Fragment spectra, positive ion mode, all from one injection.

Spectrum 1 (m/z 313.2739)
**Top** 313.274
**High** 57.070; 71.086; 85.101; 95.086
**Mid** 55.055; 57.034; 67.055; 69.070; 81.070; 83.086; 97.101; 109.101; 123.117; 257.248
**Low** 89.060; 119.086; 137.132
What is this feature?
The ion is C19H37O3+. Possibly formed in the source. Observed at 6.3 min.
Assigned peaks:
  313.274 precursor
  257.248 C16H33O2+ (loss of C3H4O)
  137.132 C10H17+
  123.117 C9H15+
  119.086 C9H11+
  109.101 C8H13+
  97.101 C7H13+
  95.086 C7H11+
  85.101 C6H13+
  83.086 C6H11+
  81.070 C6H9+
  71.086 C5H11+
  69.070 C5H9+
  67.055 C5H7+
  57.070 C4H9+
  57.034 C3H5O+
  55.055 C4H7+

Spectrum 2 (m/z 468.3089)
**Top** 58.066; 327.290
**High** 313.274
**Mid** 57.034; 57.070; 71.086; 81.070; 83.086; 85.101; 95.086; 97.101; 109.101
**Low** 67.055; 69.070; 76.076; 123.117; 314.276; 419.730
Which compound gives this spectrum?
Level 3: LPE 17:0 | C22H46NO7P | [M+H]+. Observed at 6.3 min.
Assigned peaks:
  327.290 C20H39O3+
  313.274 C19H37O3+
  123.117 C9H15+
  109.101 C8H13+
  97.101 C7H13+
  95.086 C7H11+
  85.101 C6H13+
  83.086 C6H11+
  81.070 C6H9+
  76.076 C3H10NO+
  71.086 C5H11+
  69.070 C5H9+
  58.066 C3H8N+
  57.070 C4H9+
  57.034 C3H5O+

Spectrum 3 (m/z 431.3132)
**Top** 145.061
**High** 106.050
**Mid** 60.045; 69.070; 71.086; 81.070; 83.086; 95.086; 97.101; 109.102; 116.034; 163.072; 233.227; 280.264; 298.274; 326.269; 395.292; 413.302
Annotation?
Ion C22H43N2O6+, likely [M+H]+ of C22H42N2O6; structure open. Observed at 6.3 min.
Assigned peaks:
  413.302 C22H41N2O5+ (loss of H2O)
  395.292 C22H39N2O4+ (loss of 2 H2O)
  326.269 C19H36NO3+
  298.274 C18H36NO2+
  280.264 C18H34NO+
  233.227 C17H29+
  163.072 C5H11N2O4+
  145.061 C5H9N2O3+
  116.034 C4H6NO3+
  109.102 C8H13+
  106.050 C3H8NO3+
  97.101 C7H13+
  95.086 C7H11+
  83.086 C6H11+
  81.070 C6H9+
  71.086 C5H11+
  69.070 C5H9+
  60.045 C2H6NO+
Chance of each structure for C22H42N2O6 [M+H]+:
  30% N-3-hydroxy-13-methyl-hexadecanoyl glycyl-serine, CC(C)CCCCCCCCCCCC(O)CC(=O)NCC(=O)NC(CO)C(=O)O
  3% CCCCCCCCCCCCCCC(O)CC(=O)NCC(=O)NC(CO)C(=O)O (in silico)
  3% CCCC(C)CCCCCCCCCC(O)CC(=O)NCC(=O)NC(CO)C(=O)O
  64% none of these

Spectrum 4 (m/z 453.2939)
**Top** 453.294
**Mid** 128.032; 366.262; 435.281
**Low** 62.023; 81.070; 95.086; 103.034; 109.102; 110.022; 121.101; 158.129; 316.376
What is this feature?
Ion C22H42N2NaO6+, likely [M+Na]+ of C22H42N2O6; structure open. Observed at 6.3 min.
Assigned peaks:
  453.294 precursor
  366.262 C19H37NNaO4+ (loss of C3H5NO2)
  128.032 C3H7NNaO3+
  121.101 C9H13+
  110.022 C3H5NNaO2+
  109.102 C8H13+
  95.086 C7H11+
  81.070 C6H9+
Chance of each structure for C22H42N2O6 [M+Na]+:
  44% N-3-hydroxy-13-methyl-hexadecanoyl glycyl-serine, CC(C)CCCCCCCCCCCC(O)CC(=O)NCC(=O)NC(CO)C(=O)O
  5% CCCCCCCCCCCCCCC(O)CC(=O)NCC(=O)NC(CO)C(=O)O (in silico)
  51% none of these

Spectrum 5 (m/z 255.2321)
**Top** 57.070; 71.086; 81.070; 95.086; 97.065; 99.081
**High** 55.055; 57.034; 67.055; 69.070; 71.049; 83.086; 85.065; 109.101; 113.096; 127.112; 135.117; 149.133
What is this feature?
The ion is C16H31O2+. Likely class: Fatty Acyls. Observed at 6.3 min.
Assigned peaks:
  135.117 C10H15+
  127.112 C8H15O+
  113.096 C7H13O+
  109.101 C8H13+
  99.081 C6H11O+
  97.065 C6H9O+
  95.086 C7H11+
  85.065 C5H9O+
  83.086 C6H11+
  81.070 C6H9+
  71.086 C5H11+
  71.049 C4H7O+
  69.070 C5H9+
  67.055 C5H7+
  57.070 C4H9+
  57.034 C3H5O+
  55.055 C4H7+

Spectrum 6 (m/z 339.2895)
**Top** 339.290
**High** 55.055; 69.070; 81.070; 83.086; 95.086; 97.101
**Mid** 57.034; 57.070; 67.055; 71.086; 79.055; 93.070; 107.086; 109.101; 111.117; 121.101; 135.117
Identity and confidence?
Ion C21H39O3+, likely [M+H-H2O]+ of C21H40O4; structure open. Observed at 6.4 min.
Assigned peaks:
  339.290 precursor
  135.117 C10H15+
  121.101 C9H13+
  111.117 C8H15+
  109.101 C8H13+
  107.086 C8H11+
  97.101 C7H13+
  95.086 C7H11+
  93.070 C7H9+
  83.086 C6H11+
  81.070 C6H9+
  79.055 C6H7+
  71.086 C5H11+
  69.070 C5H9+
  67.055 C5H7+
  57.070 C4H9+
  57.034 C3H5O+
  55.055 C4H7+

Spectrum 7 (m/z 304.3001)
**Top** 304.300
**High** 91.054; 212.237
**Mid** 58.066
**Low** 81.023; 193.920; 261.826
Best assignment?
The ion is C21H38N+. Observed at 6.4 min.
Assigned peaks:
  304.300 precursor
  212.237 C14H30N+ (loss of C7H8)
  91.054 C7H7+
  58.066 C3H8N+

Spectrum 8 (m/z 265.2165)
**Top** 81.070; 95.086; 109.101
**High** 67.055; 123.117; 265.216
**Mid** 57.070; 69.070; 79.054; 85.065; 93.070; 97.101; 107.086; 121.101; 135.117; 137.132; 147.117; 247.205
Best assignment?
The ion is C17H29O2+. Observed at 6.4 min.
Assigned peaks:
  265.216 precursor
  247.205 C17H27O+ (loss of H2O)
  147.117 C11H15+
  137.132 C10H17+
  135.117 C10H15+
  123.117 C9H15+
  121.101 C9H13+
  109.101 C8H13+
  107.086 C8H11+
  97.101 C7H13+
  95.086 C7H11+
  93.070 C7H9+
  85.065 C5H9O+
  81.070 C6H9+
  79.054 C6H7+
  69.070 C5H9+
  67.055 C5H7+
  57.070 C4H9+

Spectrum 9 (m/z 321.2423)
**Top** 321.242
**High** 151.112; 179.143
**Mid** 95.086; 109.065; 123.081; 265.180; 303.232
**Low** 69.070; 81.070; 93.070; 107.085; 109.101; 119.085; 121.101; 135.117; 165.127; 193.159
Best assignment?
The ion is C20H33O3+. Observed at 6.4 min.
Assigned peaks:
  321.242 precursor
  303.232 C20H31O2+ (loss of H2O)
  265.180 C16H25O3+ (loss of C4H8)
  193.159 C13H21O+
  179.143 C12H19O+
  165.127 C11H17O+
  151.112 C10H15O+
  135.117 C10H15+
  123.081 C8H11O+
  121.101 C9H13+
  119.085 C9H11+
  109.101 C8H13+
  109.065 C7H9O+
  107.085 C8H11+
  95.086 C7H11+
  93.070 C7H9+
  81.070 C6H9+
  69.070 C5H9+

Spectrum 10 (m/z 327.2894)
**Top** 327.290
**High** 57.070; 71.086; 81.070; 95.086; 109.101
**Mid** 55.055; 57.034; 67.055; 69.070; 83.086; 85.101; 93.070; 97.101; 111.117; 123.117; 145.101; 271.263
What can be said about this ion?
The ion is C20H39O3+. Likely class: Glycerolipids. Observed at 6.4 min.
Assigned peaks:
  327.290 precursor
  271.263 C17H35O2+ (loss of C3H4O)
  145.101 C11H13+
  123.117 C9H15+
  111.117 C8H15+
  109.101 C8H13+
  97.101 C7H13+
  95.086 C7H11+
  93.070 C7H9+
  85.101 C6H13+
  83.086 C6H11+
  81.070 C6H9+
  71.086 C5H11+
  69.070 C5H9+
  67.055 C5H7+
  57.070 C4H9+
  57.034 C3H5O+
  55.055 C4H7+

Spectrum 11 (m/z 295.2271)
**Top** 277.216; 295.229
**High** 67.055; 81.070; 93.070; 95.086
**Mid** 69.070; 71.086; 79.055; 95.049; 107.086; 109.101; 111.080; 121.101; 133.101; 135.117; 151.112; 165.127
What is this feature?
C18H30O3, seen as [M+H]+: FA 18:3;O. Observed at 6.5 min.
Assigned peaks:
  295.229 precursor
  277.216 C18H29O2+ (loss of H2O)
  165.127 C11H17O+
  151.112 C10H15O+
  135.117 C10H15+
  133.101 C10H13+
  121.101 C9H13+
  109.101 C8H13+
  107.086 C8H11+
  95.086 C7H11+
  95.049 C6H7O+
  93.070 C7H9+
  81.070 C6H9+
  79.055 C6H7+
  71.086 C5H11+
  69.070 C5H9+
  67.055 C5H7+

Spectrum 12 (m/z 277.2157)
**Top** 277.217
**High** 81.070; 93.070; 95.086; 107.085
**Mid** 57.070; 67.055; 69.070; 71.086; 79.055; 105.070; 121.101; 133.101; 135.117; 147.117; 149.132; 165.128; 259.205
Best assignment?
The ion is C18H29O2+. Observed at 6.5 min.
Assigned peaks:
  277.217 precursor
  165.128 C11H17O+
  149.132 C11H17+
  147.117 C11H15+
  135.117 C10H15+
  133.101 C10H13+
  121.101 C9H13+
  107.085 C8H11+
  105.070 C8H9+
  95.086 C7H11+
  93.070 C7H9+
  81.070 C6H9+
  79.055 C6H7+
  71.086 C5H11+
  69.070 C5H9+
  67.055 C5H7+
  57.070 C4H9+

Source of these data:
Source given for the study: environmental samples
Mass spectrometer: Q Exactive
Method: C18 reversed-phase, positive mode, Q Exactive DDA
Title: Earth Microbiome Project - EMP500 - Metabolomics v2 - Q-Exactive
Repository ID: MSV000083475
